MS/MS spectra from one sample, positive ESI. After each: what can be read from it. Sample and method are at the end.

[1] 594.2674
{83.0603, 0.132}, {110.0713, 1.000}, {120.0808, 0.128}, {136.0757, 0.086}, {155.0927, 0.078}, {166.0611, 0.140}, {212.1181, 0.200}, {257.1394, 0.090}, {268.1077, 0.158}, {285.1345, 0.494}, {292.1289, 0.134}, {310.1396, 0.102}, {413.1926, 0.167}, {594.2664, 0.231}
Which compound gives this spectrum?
Ion C29H36N7O7+, likely [M+H]+ of C29H35N7O7; structure open. Likely class: Polypeptides. (p = 1.00). Observed at 3.0 min.
Peak formulas, by exact mass: 594.2664 C29H36N7O7+ (precursor); 413.1926 C20H25N6O4+; 310.1396 C14H20N3O5+; 292.1289 C14H18N3O4+; 285.1345 C15H17N4O2+; 268.1077 C15H14N3O2+; 212.1181 C13H14N3+; 166.0611 C7H8N3O2+; 155.0927 C6H11N4O+; 136.0757 C8H10NO+; 120.0808 C8H10N+; 110.0713 C5H8N3+; 83.0603 C4H7N2+
Structure candidates for C29H35N7O7 [M+H]+, most likely first: NC(=O)CCC(NC(=O)C(Cc1cnc[nH]1)NC(=O)C(N)Cc1ccccc1)C(=O)NC(Cc1ccc(O)cc1)C(=O)O (in silico) (19%); not listed (81%)

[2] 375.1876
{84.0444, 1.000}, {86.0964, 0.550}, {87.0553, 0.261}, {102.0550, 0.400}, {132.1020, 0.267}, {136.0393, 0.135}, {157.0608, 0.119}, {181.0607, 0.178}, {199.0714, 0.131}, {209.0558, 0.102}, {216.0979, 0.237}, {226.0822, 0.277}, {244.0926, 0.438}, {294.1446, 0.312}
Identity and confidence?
Ion C15H27N4O7+, likely [M+H]+ of C15H26N4O7; structure open. (p = 0.97). Observed at 3.0 min.
Peak formulas, by exact mass: 294.1446 C14H20N3O4+ (CH7NO3 lost); 244.0926 C9H14N3O5+; 226.0822 C9H12N3O4+; 216.0979 C8H14N3O4+; 199.0714 C8H11N2O4+; 181.0607 C8H9N2O3+; 157.0608 C6H9N2O3+; 136.0393 C7H6NO2+; 132.1020 C6H14NO2+; 102.0550 C4H8NO2+; 87.0553 C3H7N2O+; 86.0964 C5H12N+; 84.0444 C4H6NO+

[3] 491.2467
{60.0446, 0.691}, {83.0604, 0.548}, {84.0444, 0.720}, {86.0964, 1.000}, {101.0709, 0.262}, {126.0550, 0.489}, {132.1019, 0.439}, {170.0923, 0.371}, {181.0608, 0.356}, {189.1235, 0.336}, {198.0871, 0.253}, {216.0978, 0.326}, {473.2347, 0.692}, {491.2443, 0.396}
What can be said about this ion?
Ion C19H35N6O9+, likely [M+H]+ of C19H34N6O9; structure open. (p = 1.00). Observed at 3.0 min.
Peak formulas, by exact mass: 491.2443 C19H35N6O9+ (precursor); 473.2347 C19H33N6O8+ (H2O lost); 216.0978 C8H14N3O4+; 198.0871 C8H12N3O3+; 189.1235 C8H17N2O3+; 181.0608 C8H9N2O3+; 170.0923 C7H12N3O2+; 132.1019 C6H14NO2+; 126.0550 C6H8NO2+; 101.0709 C4H9N2O+; 86.0964 C5H12N+; 84.0444 C4H6NO+; 83.0604 C4H7N2+; 60.0446 C2H6NO+
Structure candidates for C19H34N6O9 [M+H]+, most likely first: CC(C)CC(NC(=O)CNC(=O)C(CO)NC(=O)C(CO)NC(=O)C(N)CCC(N)=O)C(=O)O (in silico) (13%); not listed (87%)

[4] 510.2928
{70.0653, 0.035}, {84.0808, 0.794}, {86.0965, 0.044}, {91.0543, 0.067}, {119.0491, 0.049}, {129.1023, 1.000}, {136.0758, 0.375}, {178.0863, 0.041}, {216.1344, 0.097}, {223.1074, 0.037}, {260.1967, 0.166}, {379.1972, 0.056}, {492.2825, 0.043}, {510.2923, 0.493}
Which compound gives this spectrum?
Ion C24H40N5O7+, likely [M+H]+ of C24H39N5O7; structure open. (p = 1.00). Observed at 3.0 min.
Peak formulas, by exact mass: 510.2923 C24H40N5O7+ (precursor); 492.2825 C24H38N5O6+ (H2O lost); 379.1972 C18H27N4O5+; 260.1967 C12H26N3O3+; 216.1344 C9H18N3O3+; 178.0863 C10H12NO2+; 136.0758 C8H10NO+; 129.1023 C6H13N2O+; 119.0491 C8H7O+; 91.0543 C7H7+; 86.0965 C5H12N+; 84.0808 C5H10N+
Structure candidates for C24H39N5O7 [M+H]+, most likely first: CC(C)CC(NC(=O)C(CCCCN)NC(=O)C(CO)NC(=O)C(N)Cc1ccc(O)cc1)C(=O)O (in silico) (19%); CCC(C)C(NC(=O)C(CCCCN)NC(=O)C(CO)NC(=O)C(N)Cc1ccc(O)cc1)C(=O)O (in silico) (4%); not listed (77%)

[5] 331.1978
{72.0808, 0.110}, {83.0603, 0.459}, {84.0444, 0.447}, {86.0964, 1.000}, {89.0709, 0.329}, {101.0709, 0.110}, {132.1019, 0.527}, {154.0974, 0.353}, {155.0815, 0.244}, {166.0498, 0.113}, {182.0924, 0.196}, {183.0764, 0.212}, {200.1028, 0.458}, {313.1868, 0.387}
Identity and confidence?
Ion C14H27N4O5+, likely [M+H]+ of C14H26N4O5; structure open. (p = 1.00). Observed at 3.0 min.
Peak formulas, by exact mass: 313.1868 C14H25N4O4+ (H2O lost); 200.1028 C8H14N3O3+; 183.0764 C8H11N2O3+; 182.0924 C8H12N3O2+; 166.0498 C8H8NO3+; 155.0815 C7H11N2O2+; 154.0974 C7H12N3O+; 132.1019 C6H14NO2+; 101.0709 C4H9N2O+; 89.0709 C3H9N2O+; 86.0964 C5H12N+; 84.0444 C4H6NO+; 83.0603 C4H7N2+; 72.0808 C4H10N+
Structure candidates for C14H26N4O5 [M+H]+, most likely first: Gln-Ala-Leu, CC(C)CC(NC(=O)C(C)NC(=O)C(N)CCC(N)=O)C(=O)O (11%); not listed (89%)

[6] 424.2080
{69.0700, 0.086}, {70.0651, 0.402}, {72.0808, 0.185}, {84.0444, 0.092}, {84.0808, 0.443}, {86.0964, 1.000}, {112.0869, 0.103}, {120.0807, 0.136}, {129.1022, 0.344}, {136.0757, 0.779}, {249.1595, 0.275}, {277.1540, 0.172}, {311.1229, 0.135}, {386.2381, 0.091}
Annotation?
Ion C20H30N3O7+, likely [M+H]+ of C20H29N3O7; structure open. (p = 0.97). Observed at 3.0 min.
Peak formulas, by exact mass: 311.1229 C14H19N2O6+; 277.1540 C15H21N2O3+; 249.1595 C14H21N2O2+; 136.0757 C8H10NO+; 129.1022 C6H13N2O+; 120.0807 C8H10N+; 112.0869 C5H10N3+; 86.0964 C5H12N+; 84.0808 C5H10N+; 84.0444 C4H6NO+; 72.0808 C4H10N+; 70.0651 C4H8N+; 69.0700 C5H9+
Structure candidates for C20H29N3O7 [M+H]+, most likely first: Ile-Tyr-Glu, CCC(C)C(N)C(=O)NC(Cc1ccc(O)cc1)C(=O)NC(CCC(=O)O)C(=O)O (43%); Leu-Tyr-Glu, CC(C)CC(N)C(=O)NC(Cc1ccc(O)cc1)C(=O)NC(CCC(=O)O)C(=O)O (7%); not listed (50%)

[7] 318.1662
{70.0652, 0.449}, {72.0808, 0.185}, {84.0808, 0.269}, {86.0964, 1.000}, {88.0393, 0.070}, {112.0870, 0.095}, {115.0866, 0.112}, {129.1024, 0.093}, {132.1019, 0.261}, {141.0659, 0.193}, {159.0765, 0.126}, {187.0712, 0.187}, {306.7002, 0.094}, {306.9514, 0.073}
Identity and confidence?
Ion C13H24N3O6+, likely [M+H]+ of C13H23N3O6; structure open. (p = 0.94). Observed at 3.0 min.
Peak formulas, by exact mass: 187.0712 C7H11N2O4+; 159.0765 C6H11N2O3+; 141.0659 C6H9N2O2+; 132.1019 C6H14NO2+; 129.1024 C6H13N2O+; 115.0866 C5H11N2O+; 112.0870 C5H10N3+; 88.0393 C3H6NO2+; 86.0964 C5H12N+; 84.0808 C5H10N+; 72.0808 C4H10N+; 70.0652 C4H8N+

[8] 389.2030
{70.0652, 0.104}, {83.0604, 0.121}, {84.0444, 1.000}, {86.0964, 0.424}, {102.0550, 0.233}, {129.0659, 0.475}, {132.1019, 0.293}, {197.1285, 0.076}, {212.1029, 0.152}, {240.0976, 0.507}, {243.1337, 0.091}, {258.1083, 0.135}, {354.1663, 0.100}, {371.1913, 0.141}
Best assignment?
Ion C16H29N4O7+, likely [M+H]+ of C16H28N4O7; structure open. (p = 1.00). Observed at 3.1 min.
Peak formulas, by exact mass: 371.1913 C16H27N4O6+ (H2O lost); 354.1663 C16H24N3O6+ (H2O + NH3 lost); 258.1083 C10H16N3O5+; 243.1337 C11H19N2O4+; 240.0976 C10H14N3O4+; 212.1029 C9H14N3O3+; 197.1285 C10H17N2O2+; 132.1019 C6H14NO2+; 129.0659 C5H9N2O2+; 102.0550 C4H8NO2+; 86.0964 C5H12N+; 84.0444 C4H6NO+; 83.0604 C4H7N2+; 70.0652 C4H8N+

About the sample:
Organism or sample type: Homo sapiens
Instrument: Q Exactive
Sample: clinical group: cystic fibrosis; treatment: after Trikafta
Project: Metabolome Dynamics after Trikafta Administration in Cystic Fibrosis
Keywords: Cystic fibrosis, TRIKAFTA
Repository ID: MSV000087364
